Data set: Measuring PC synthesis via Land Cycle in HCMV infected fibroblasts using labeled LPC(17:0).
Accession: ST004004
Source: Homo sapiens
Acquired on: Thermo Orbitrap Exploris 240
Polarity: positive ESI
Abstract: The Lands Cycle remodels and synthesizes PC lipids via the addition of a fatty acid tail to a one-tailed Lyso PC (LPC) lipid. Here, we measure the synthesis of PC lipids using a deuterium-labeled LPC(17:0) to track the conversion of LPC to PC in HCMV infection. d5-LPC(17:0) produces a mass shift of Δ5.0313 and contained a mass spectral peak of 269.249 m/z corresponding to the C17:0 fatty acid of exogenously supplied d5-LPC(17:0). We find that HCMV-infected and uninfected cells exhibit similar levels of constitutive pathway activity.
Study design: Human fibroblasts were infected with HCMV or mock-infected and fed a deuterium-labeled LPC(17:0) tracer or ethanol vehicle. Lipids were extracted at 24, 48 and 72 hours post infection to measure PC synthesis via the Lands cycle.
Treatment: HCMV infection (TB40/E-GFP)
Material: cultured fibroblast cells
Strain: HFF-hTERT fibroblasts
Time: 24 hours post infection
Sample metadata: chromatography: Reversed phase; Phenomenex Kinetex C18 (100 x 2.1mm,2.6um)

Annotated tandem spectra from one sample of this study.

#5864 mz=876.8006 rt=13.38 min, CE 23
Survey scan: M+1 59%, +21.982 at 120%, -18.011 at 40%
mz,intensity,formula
577.518,100,C37H69O4+
603.533,58,C39H71O4+
579.531,10,
575.503,9,C37H67O4+
578.522,5,
602.522,5,
228.973,3,
228.959,3,
102.128,3,
202.089,3,
604.535,3,
265.252,2,
Call: triacylglycerol; TG 52:2; C55H102O6; [M+NH4]+. Sum composition; the individual chains are not resolved.

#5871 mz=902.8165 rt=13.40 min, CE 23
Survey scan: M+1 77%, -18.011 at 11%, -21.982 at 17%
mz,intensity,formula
603.533,100,C39H71O4+
605.548,12,
601.518,10,C39H69O4+
604.537,6,
602.521,4,
265.252,2,
228.967,2,
Call: triacylglycerol; TG 54:3; C57H104O6; [M+NH4]+.

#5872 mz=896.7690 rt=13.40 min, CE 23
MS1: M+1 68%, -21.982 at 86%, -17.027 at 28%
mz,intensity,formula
599.502,100,C39H67O4+
597.487,14,C39H65O4+
601.517,13,C39H69O4+
879.739,4,
263.236,4,
600.507,3,
337.275,3,
617.517,2,
149.133,2,
227.042,2,
319.262,2,
352.309,2,
Call: Level 3: TG 54:6 | C57H98O6 | [M+NH4]+.

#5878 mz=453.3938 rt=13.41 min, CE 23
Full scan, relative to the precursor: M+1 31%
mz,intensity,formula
453.393,100,C28H53O4+ (precursor)
81.070,7,C6H9+
155.143,5,C10H19O+
127.112,5,C8H15O+
57.070,4,C4H9+
183.174,4,C12H23O+
71.085,3,C5H11+
95.086,3,C7H11+
85.101,2,C6H13+
211.206,2,C14H27O+
83.086,1,C6H11+
109.101,1,C8H13+
170.939,1,
218.156,1,
298.319,1,
132.128,1,
Call: Composition C28H53O4+; not identified further. May be an in-source fragment.

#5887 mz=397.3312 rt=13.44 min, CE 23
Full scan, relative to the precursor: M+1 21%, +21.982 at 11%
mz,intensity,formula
397.331,100,C24H45O4+ (precursor)
155.143,10,C10H19O+
127.112,10,C8H15O+
81.070,9,C6H9+
57.070,8,C4H9+
95.086,3,C7H11+
99.080,2,C6H11O+
71.086,2,C5H11+
109.101,2,C8H13+
67.054,1,C5H7+
137.132,1,C10H17+
85.101,1,C6H13+
225.185,1,C14H25O2+
145.122,1,C8H17O2+
79.054,1,C6H7+
Call: Composition C24H45O4+; not identified further. May be an in-source fragment.

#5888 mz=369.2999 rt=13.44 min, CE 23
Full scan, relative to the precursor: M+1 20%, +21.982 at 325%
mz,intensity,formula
369.300,100,C22H41O4+ (precursor)
127.112,26,C8H15O+
57.070,13,C4H9+
81.070,8,C6H9+
99.080,5,C6H11O+
109.101,4,C8H13+
155.143,2,C10H19O+
228.965,1,
71.086,1,
225.185,1,
145.122,1,
67.054,1,
59.049,1,
Call: Composition C22H41O4+; not identified further. Class: Fatty Acyls.

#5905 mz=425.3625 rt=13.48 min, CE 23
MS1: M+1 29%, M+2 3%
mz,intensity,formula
425.363,100,C26H49O4+ (precursor)
155.143,10,C10H19O+
81.070,8,C6H9+
127.112,5,C8H15O+
202.077,4,
57.070,4,C4H9+
95.086,4,C7H11+
183.175,3,C12H23O+
109.101,2,C8H13+
99.081,2,C6H11O+
71.086,2,C5H11+
85.101,1,C6H13+
137.132,1,C10H17+
83.086,1,C6H11+
67.054,1,C5H7+
67.892,1,
203.998,1,
203.081,1,
120.865,1,
97.015,1,
410.935,1,
94.125,1,
Call: Composition C26H49O4+; not identified further.

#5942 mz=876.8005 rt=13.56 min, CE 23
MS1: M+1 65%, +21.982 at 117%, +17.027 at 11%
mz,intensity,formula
577.518,100,C37H69O4+
603.533,60,
102.128,17,
579.531,12,
575.502,12,C37H67O4+
578.523,7,
265.253,4,C18H33O+
576.507,4,
604.539,2,
337.896,2,
253.052,2,
Call: Composition C55H106NO6+; not identified further.

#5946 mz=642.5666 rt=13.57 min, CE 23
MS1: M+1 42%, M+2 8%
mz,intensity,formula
453.393,100,C28H53O4+
191.107,79,C12H15O2+
481.426,71,C30H57O4+
425.363,50,C26H49O4+
202.089,45,
325.179,36,
475.245,29,
493.186,28,
92.956,27,
397.331,26,C24H45O4+
306.162,25,
341.724,25,
558.203,25,
262.052,21,
Call: Tentative composition C38H76NO6+.

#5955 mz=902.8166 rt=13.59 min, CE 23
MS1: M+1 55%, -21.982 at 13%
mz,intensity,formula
603.533,100,C39H71O4+
601.517,11,C39H69O4+
605.546,11,
604.538,7,
602.523,4,
228.965,3,
265.253,2,
Call: triacylglycerol; TG 54:3; C57H104O6; [M+NH4]+.

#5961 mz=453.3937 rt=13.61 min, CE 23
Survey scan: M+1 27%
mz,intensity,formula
453.393,100,C28H53O4+ (precursor)
81.070,10,C6H9+
155.143,7,C10H19O+
95.086,6,C7H11+
127.112,5,C8H15O+
57.070,5,C4H9+
183.174,5,C12H23O+
228.966,3,
109.101,3,C8H13+
85.101,3,C6H13+
71.085,3,C5H11+
211.206,2,C14H27O+
447.101,2,
137.132,2,C10H17+
99.080,2,C6H11O+
277.039,2,
89.122,1,
155.032,1,
223.175,1,
270.208,1,
123.960,1,
Call: Composition C28H53O4+; not identified further. May be an in-source fragment.

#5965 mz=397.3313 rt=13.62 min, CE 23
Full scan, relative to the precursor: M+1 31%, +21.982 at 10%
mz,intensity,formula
397.331,100,C24H45O4+ (precursor)
127.112,13,C8H15O+
155.143,10,C10H19O+
81.070,8,C6H9+
57.070,8,C4H9+
95.086,3,C7H11+
71.085,3,C5H11+
99.080,2,C6H11O+
109.101,2,C8H13+
85.101,1,C6H13+
67.054,1,C5H7+
137.132,1,C10H17+
225.184,1,C14H25O2+
253.216,1,C16H29O2+
83.085,1,
Call: Composition C24H45O4+; not identified further. May be an in-source fragment.

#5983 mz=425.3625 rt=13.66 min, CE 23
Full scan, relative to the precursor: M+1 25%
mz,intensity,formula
425.362,100,C26H49O4+ (precursor)
155.143,9,C10H19O+
81.070,8,C6H9+
127.112,5,C8H15O+
57.070,4,C4H9+
95.086,3,C7H11+
71.086,3,C5H11+
183.175,2,C12H23O+
109.101,2,C8H13+
85.101,2,C6H13+
99.080,2,C6H11O+
137.133,2,C10H17+
202.089,1,
83.086,1,C6H11+
253.216,1,C16H29O2+
67.054,1,C5H7+
69.070,1,C5H9+
201.903,1,
60.954,1,
200.999,1,
74.885,1,
167.866,1,
Call: Composition C26H49O4+; not identified further. May be an in-source fragment.

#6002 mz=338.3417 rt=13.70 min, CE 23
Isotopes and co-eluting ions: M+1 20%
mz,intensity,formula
338.342,100,C22H44NO+ (precursor)
321.315,11,C22H41O+ (NH3 lost)
303.304,7,C22H39+ (H2O + NH3 lost)
228.971,2,
256.265,2,
83.086,1,C6H11+
97.101,1,C7H13+
281.074,1,
214.826,1,
228.958,1,
87.979,1,
56.997,1,
164.167,1,
53.954,1,
254.249,1,C16H32NO+ (C6H12 lost)
Call: Composition C22H44NO+; not identified further.

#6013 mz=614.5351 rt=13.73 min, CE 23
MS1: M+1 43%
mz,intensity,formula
425.364,100,C26H49O4+
202.089,65,
453.394,64,C28H53O4+
228.962,57,
133.086,48,
89.060,38,
593.889,36,
567.922,31,
Call: Tentative composition C36H72NO6+.

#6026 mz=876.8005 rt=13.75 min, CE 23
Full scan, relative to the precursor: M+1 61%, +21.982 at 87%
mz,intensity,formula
577.519,100,C37H69O4+
603.534,50,C39H71O4+
575.504,13,C37H67O4+
579.534,12,C37H71O4+
202.078,10,
578.521,6,
102.128,4,C6H16N+
265.253,3,
576.509,3,
602.523,2,
604.538,2,
228.964,2,
766.162,2,
Call: [M+NH4]+ of TG 52:2, C55H102O6 (rule-based lipid annotation).

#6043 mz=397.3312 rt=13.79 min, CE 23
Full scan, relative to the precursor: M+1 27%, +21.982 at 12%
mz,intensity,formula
397.331,100,C24H45O4+ (precursor)
127.112,12,C8H15O+
155.143,10,C10H19O+
57.070,9,C4H9+
81.070,9,C6H9+
71.086,4,C5H11+
99.080,3,C6H11O+
95.085,2,C7H11+
109.101,2,C8H13+
137.132,2,C10H17+
85.101,1,C6H13+
83.086,1,C6H11+
225.185,1,C14H25O2+
67.054,1,C5H7+
253.215,1,C16H29O2+
59.049,1,C3H7O+
Call: Composition C24H45O4+; not identified further. May be an in-source fragment.

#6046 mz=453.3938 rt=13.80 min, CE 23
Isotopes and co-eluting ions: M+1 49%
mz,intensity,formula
453.394,100,C28H53O4+ (precursor)
81.070,7,C6H9+
183.174,5,C12H23O+
57.070,4,C4H9+
95.086,4,C7H11+
155.143,3,C10H19O+
71.085,3,C5H11+
211.206,3,C14H27O+
127.112,3,C8H15O+
109.101,2,C8H13+
97.102,1,C7H13+
75.020,1,
Call: Composition C28H53O4+; not identified further. May be an in-source fragment.

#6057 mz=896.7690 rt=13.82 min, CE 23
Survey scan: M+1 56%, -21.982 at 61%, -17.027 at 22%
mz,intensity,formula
599.503,100,C39H67O4+
601.519,12,C39H69O4+
597.486,11,C39H65O4+
879.745,7,C57H99O6+ (NH3 lost)
202.089,3,
337.274,3,
263.236,2,
861.724,2,
228.962,2,
598.487,2,
Call: triacylglycerol; TG 54:6; C57H98O6; [M+NH4]+. Sum composition; the individual chains are not resolved.

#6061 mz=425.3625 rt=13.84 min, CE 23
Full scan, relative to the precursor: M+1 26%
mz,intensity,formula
425.362,100,C26H49O4+ (precursor)
155.143,10,C10H19O+
81.070,8,C6H9+
57.070,5,C4H9+
127.112,5,C8H15O+
95.086,4,C7H11+
183.174,3,C12H23O+
71.085,3,C5H11+
85.101,2,C6H13+
99.080,2,C6H11O+
109.101,2,C8H13+
137.132,1,C10H17+
228.961,1,
70.034,1,
407.162,1,
228.973,1,
231.187,1,
67.054,1,C5H7+
60.987,1,
70.931,1,
233.747,1,
60.909,1,
Call: Composition C26H49O4+; not identified further. May be an in-source fragment.

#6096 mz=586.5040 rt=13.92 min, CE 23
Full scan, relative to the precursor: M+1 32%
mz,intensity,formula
133.086,100,
89.060,77,
569.426,75,
397.331,73,C24H45O4+
425.362,48,C26H49O4+
243.232,30,C15H31O2+
177.112,30,
133.080,22,
179.145,22,
219.017,21,
107.864,20,
97.000,20,
122.088,19,
Call: Tentative composition C34H68NO6+.

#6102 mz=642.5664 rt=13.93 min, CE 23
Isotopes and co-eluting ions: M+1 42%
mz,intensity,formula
191.107,100,C12H15O2+
481.426,92,C30H57O4+
453.394,81,C28H53O4+
135.081,65,C9H11O+
102.128,64,
425.363,63,C26H49O4+
325.178,62,
397.330,53,C24H45O4+
356.155,42,
520.552,36,
586.785,35,
374.383,34,
325.339,34,
132.171,33,
98.129,30,
Call: Composition C38H76NO6+; not identified further.

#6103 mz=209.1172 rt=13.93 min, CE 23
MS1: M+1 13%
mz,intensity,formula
209.117,100,C12H17O3+ (precursor)
135.080,73,C9H11O+ (C3H6O2 lost)
Call: Composition C12H17O3+; not identified further.

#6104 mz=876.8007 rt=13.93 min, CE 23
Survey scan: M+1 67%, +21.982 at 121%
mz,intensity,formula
577.518,100,C37H69O4+
603.534,69,C39H71O4+
575.502,15,C37H67O4+
579.531,9,
578.522,7,
576.508,5,
602.524,4,
102.128,4,C6H16N+
604.537,4,
603.595,4,
605.547,3,
228.962,3,
601.519,2,
168.799,2,
192.082,2,
138.022,2,
Call: Lipid: TG 52:2 (C55H102O6, [M+NH4]+). Only the total of carbons and double bonds is known.

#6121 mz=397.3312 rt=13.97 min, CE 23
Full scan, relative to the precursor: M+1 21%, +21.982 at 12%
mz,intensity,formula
397.331,100,C24H45O4+ (precursor)
127.112,12,C8H15O+
155.143,10,C10H19O+
81.070,10,C6H9+
57.070,8,C4H9+
95.085,3,C7H11+
71.086,2,C5H11+
99.080,2,C6H11O+
109.101,2,C8H13+
67.054,1,C5H7+
85.101,1,C6H13+
137.132,1,C10H17+
225.185,1,C14H25O2+
253.216,1,C16H29O2+
228.971,1,
145.122,1,C8H17O2+
Call: Composition C24H45O4+; not identified further. May be an in-source fragment.
